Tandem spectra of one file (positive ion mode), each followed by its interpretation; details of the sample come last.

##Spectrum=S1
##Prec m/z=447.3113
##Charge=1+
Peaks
ion at 273.2217, 999 <C19H29O+>
ion at 255.2111, 770 <C19H27+>
ion at 274.2250, 186
ion at 447.3109, 184 <precursor>
ion at 256.2145, 184
ion at 149.0965, 183 <C10H13O+>
ion at 161.1328, 120 <C12H17+>
ion at 147.1173, 94 <C11H15+>
ion at 145.1016, 69 <C11H13+>
ion at 159.1174, 62 <C12H15+>
ion at 135.1174, 61 <C10H15+>
ion at 173.1330, 60 <C13H17+>
ion at 95.0857, 59 <C7H11+>
ion at 99.0442, 48 <C5H7O2+>
Assignment: Ion formula C27H43O5+; adduct and structure open. Confidence 1.00. Retention 5.6 min.

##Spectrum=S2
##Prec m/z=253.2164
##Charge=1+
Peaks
ion at 85.1014, 999 <C6H13+>
ion at 113.0964, 527 <C7H13O+>
ion at 95.0857, 465 <C7H11+>
ion at 69.0703, 375 <C5H9+>
ion at 81.0701, 370 <C6H9+>
ion at 57.0704, 358 <C4H9+>
ion at 83.0858, 251 <C6H11+>
ion at 109.1015, 251 <C8H13+>
ion at 97.1014, 239 <C7H13+>
ion at 107.0858, 194 <C8H11+>
ion at 67.0547, 185 <C5H7+>
ion at 55.0548, 166 <C4H7+>
ion at 123.1171, 153 <C9H15+>
ion at 79.0546, 153 <C6H7+>
Assignment: Ion formula C16H29O2+; adduct and structure open. Confidence 1.00. Retention 5.5 min.

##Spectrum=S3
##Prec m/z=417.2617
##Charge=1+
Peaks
ion at 417.2618, 999 <precursor>
ion at 315.2300, 109 <C19H32NaO2+>
ion at 357.2405, 93 <C21H34NaO3+ (loss of C2H4O2)>
ion at 339.2302, 38 <C21H32NaO2+ (loss of C2H6O3)>
ion at 358.2440, 31
ion at 316.2334, 24
ion at 359.2567, 13 <C21H36NaO3+ (loss of C2H2O2)>
ion at 95.0857, 12 <C7H11+>
ion at 125.0213, 12 <C4H6NaO3+>
ion at 81.0702, 12 <C6H9+>
ion at 340.2332, 10
ion at 137.0603, 8 <C8H9O2+>
ion at 177.0914, 8 <C11H13O2+>
ion at 109.1015, 8 <C8H13+>
Assignment: C23H38NaO5+; most likely C23H38O5 as [M+Na]+. No structure assigned. Confidence 0.97. Retention 5.6 min.

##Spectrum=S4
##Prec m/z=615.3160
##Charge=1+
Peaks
ion at 202.0846, 999 <C10H13NNaO2+>
ion at 315.1684, 779 <C16H24N2NaO3+>
ion at 327.1684, 274 <C17H24N2NaO3+>
ion at 148.0737, 241 <C7H11NNaO+>
ion at 316.1721, 175
ion at 203.0881, 93
ion at 311.1374, 81 <C16H20N2NaO3+>
ion at 343.2224, 80
ion at 328.1722, 66
ion at 184.0741, 49 <C10H11NNaO+>
ion at 279.1462, 23
ion at 283.1786, 21
Assignment: C33H44N4NaO6+; most likely C33H44N4O6 as [M+Na]+. No structure assigned. Likely class: Tetrapyrroles and derivatives. Confidence 0.97. Retention 5.7 min.
Candidates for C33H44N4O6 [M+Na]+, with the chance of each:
- C=CC1=C(C)C(Cc2[nH]c(CC3=C(CCC(=O)O)C(C)C(=CC4NC(=O)C(C)C4CC)N3)c(CCC(=O)O)c2C)NC1=O 14%
- none of these 86%

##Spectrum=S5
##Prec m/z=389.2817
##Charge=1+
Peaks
ion at 149.0237, 999 <C8H5O3+>
ion at 344.2225, 834 <C21H30NO3+ (loss of C2H7N)>
ion at 86.0967, 459 <C5H12N+>
ion at 135.0445, 416 <C8H7O2+>
ion at 345.2259, 194
ion at 71.0859, 150 <C5H11+>
ion at 57.0705, 122 <C4H9+>
ion at 112.0760, 111 <C6H10NO+>
ion at 167.0340, 103
ion at 84.0810, 86 <C5H10N+>
ion at 177.0916, 62 <C11H13O2+>
ion at 222.1857, 54 <C14H24NO+>
ion at 98.0966, 52 <C6H12N+>
ion at 69.0703, 48 <C5H9+>
Assignment: C23H37N2O3+; most likely C23H33NO3 as [M+NH4]+. No structure assigned. Confidence 0.94. Retention 5.7 min.
Candidates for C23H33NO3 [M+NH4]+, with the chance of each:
- 11-(1,3-benzodioxol-5-yl)-1-piperidin-1-ylundec-10-en-1-one, O=C(CCCCCCCCC=Cc1ccc2c(c1)OCO2)N1CCCCC1 (in silico) 21%
- none of these 79%

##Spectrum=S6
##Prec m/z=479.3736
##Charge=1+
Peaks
ion at 165.0914, 999 <C10H13O2+>
ion at 343.2226, 448
ion at 81.0702, 110 <C6H9+>
ion at 95.0857, 110 <C7H11+>
ion at 205.1230, 103 <C13H17O2+>
ion at 166.0947, 98
ion at 344.2260, 92
ion at 109.1015, 83 <C8H13+>
ion at 69.0703, 82 <C5H9+>
ion at 71.0860, 63 <C5H11+>
ion at 83.0858, 58 <C6H11+>
ion at 137.1330, 53 <C10H17+>
ion at 123.1172, 53 <C9H15+>
ion at 191.1072, 52 <C12H15O2+>
Assignment: C29H51O5+; most likely C29H50O5 as [M+H]+. No structure assigned. Confidence 0.97. Retention 5.6 min.
Candidates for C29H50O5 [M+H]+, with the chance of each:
- Cc1c(C)c2c(c(C)c1O)CCC(C)(CCCC(C)CCCC(C)(O)CCC(O)C(C)(C)O)O2 28%
- Cc1c(C)c2c(c(C)c1O)CCC(C)(CCCC(CO)CCCC(CO)CCCC(C)CO)O2 8%
- CCC(O)C(O)CCC(C)(O)CCCC(C)CCCC1(C)CCc2c(C)c(O)c(C)c(C)c2O1 7%
- none of these 57%

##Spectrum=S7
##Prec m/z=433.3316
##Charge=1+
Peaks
ion at 273.2217, 999 <C19H29O+>
ion at 255.2111, 374 <C19H27+>
ion at 274.2251, 228
ion at 161.1327, 202 <C12H17+>
ion at 415.3213, 174 <C27H43O3+ (loss of H2O)>
ion at 179.0378, 85
ion at 256.2144, 80
ion at 85.0650, 72 <C5H9O+>
ion at 147.1172, 71 <C11H15+>
ion at 433.3318, 70 <precursor>
ion at 113.0600, 63 <C6H9O2+>
ion at 357.2795, 56 <C24H37O2+ (loss of C3H8O2)>
ion at 416.3250, 55
ion at 196.0646, 54
Assignment: C27H45O4+; most likely C27H44O4 as [M+H]+. No structure assigned. Confidence 0.96. Retention 5.7 min.

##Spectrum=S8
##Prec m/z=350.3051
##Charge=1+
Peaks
ion at 350.3036, 999 <precursor>
ion at 332.2953, 727 <C22H38NO+ (loss of H2O)>
ion at 81.0702, 234 <C6H9+>
ion at 95.0857, 232 <C7H11+>
ion at 333.2989, 200
ion at 67.0547, 170 <C5H7+>
ion at 121.1015, 164 <C9H13+>
ion at 93.0701, 140 <C7H9+>
ion at 135.1172, 140 <C10H15+>
ion at 57.0704, 135 <C4H9+>
ion at 109.1015, 117 <C8H13+>
ion at 107.0858, 95 <C8H11+>
ion at 149.1327, 81 <C11H17+>
ion at 119.0860, 81 <C9H11+>
Assignment: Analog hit: FA 16:1 | [M+H-H2O]+ | delta +113.0841 | +C6H11NO. 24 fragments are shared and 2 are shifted. Ion formula C22H40NO2+. The scaffold is a hypothesis. Retention 5.6 min.

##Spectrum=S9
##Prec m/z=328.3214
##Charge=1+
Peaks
ion at 328.3214, 999 <precursor>
ion at 104.0708, 251 <C4H10NO2+>
ion at 58.0657, 164 <C3H8N+>
ion at 57.0705, 80 <C4H9+>
ion at 310.3108, 68 <C20H40NO+ (loss of H2O)>
ion at 95.0857, 49 <C7H11+>
ion at 71.0859, 48 <C5H11+>
ion at 312.2904, 46 <C19H38NO2+ (loss of CH4)>
ion at 81.0702, 45 <C6H9+>
ion at 85.1014, 31 <C6H13+>
ion at 67.0547, 29 <C5H7+>
ion at 252.2691, 29 <C17H34N+ (loss of C3H8O2)>
ion at 121.1016, 28 <C9H13+>
ion at 69.0703, 27 <C5H9+>
Assignment: Ion formula C20H42NO2+; adduct and structure open. Confidence 0.98. Retention 5.6 min.

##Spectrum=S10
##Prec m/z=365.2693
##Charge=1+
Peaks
ion at 365.2686, 999 <precursor>
ion at 347.2583, 189 <C22H35O3+ (loss of H2O)>
ion at 343.1575, 188
ion at 109.1014, 141 <C8H13+>
ion at 81.0702, 134 <C6H9+>
ion at 325.1469, 127
ion at 62.0606, 116
ion at 57.0704, 108 <C4H9+>
ion at 107.0858, 101 <C8H11+>
ion at 67.0547, 86 <C5H7+>
ion at 91.8884, 83
ion at 121.1015, 76 <C9H13+>
ion at 63.0148, 58
ion at 195.8422, 57
Assignment: Ion formula C22H37O4+; adduct and structure open. Confidence 0.93. Retention 5.5 min.

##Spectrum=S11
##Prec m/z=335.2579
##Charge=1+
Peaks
ion at 335.2560, 999 <precursor>
ion at 71.0859, 672 <C5H11+>
ion at 99.0807, 274 <C6H11O+>
ion at 81.0338, 240 <C5H5O+>
ion at 95.0857, 208 <C7H11+>
ion at 121.1014, 205 <C9H13+>
ion at 81.0702, 187 <C6H9+>
ion at 67.0547, 173 <C5H7+>
ion at 93.0701, 168 <C7H9+>
ion at 135.1174, 166 <C10H15+>
ion at 317.2481, 160
ion at 107.0858, 151 <C8H11+>
ion at 91.0544, 146 <C7H7+>
ion at 119.0860, 136 <C9H11+>
Assignment: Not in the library, but it fragments like 14-(hydroxymethyl)-5,9-dimethyltetracyclo[11.2.1.0,.0,]hexadecan-5-ol (CC1(O)CCCC2(C)C1CCC13CC(CO)C(CCC12)C3) offset by +42.0106 = +C2H2O. (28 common, 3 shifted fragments) That gives C21H34O3 ([M+H]+). The scaffold is a hypothesis. Retention 5.6 min.

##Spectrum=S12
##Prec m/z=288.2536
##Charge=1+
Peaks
ion at 271.2275, 999 <C16H31O3+ (loss of NH3)>
ion at 95.0857, 490 <C7H11+>
ion at 85.1014, 459 <C6H13+>
ion at 113.0964, 377 <C7H13O+>
ion at 109.1015, 320 <C8H13+>
ion at 81.0702, 313 <C6H9+>
ion at 217.1955, 281 <C16H25+ (loss of H9NO3)>
ion at 97.1014, 265 <C7H13+>
ion at 123.1172, 231 <C9H15+>
ion at 107.0858, 229 <C8H11+>
ion at 272.2307, 228
ion at 121.1015, 221 <C9H13+>
ion at 69.0703, 213 <C5H9+>
ion at 271.2422, 208
Assignment: C16H34NO3+; most likely C16H30O3 as [M+NH4]+. No structure assigned. Confidence 0.98. Retention 5.5 min.

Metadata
Organism: Homo sapiens
Acquired on: Q Exactive
Method: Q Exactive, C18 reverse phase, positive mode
Material: feces
Material form: lyophilized
Treatment: omnivore diet
Extract: methanol-water (1:1)
Data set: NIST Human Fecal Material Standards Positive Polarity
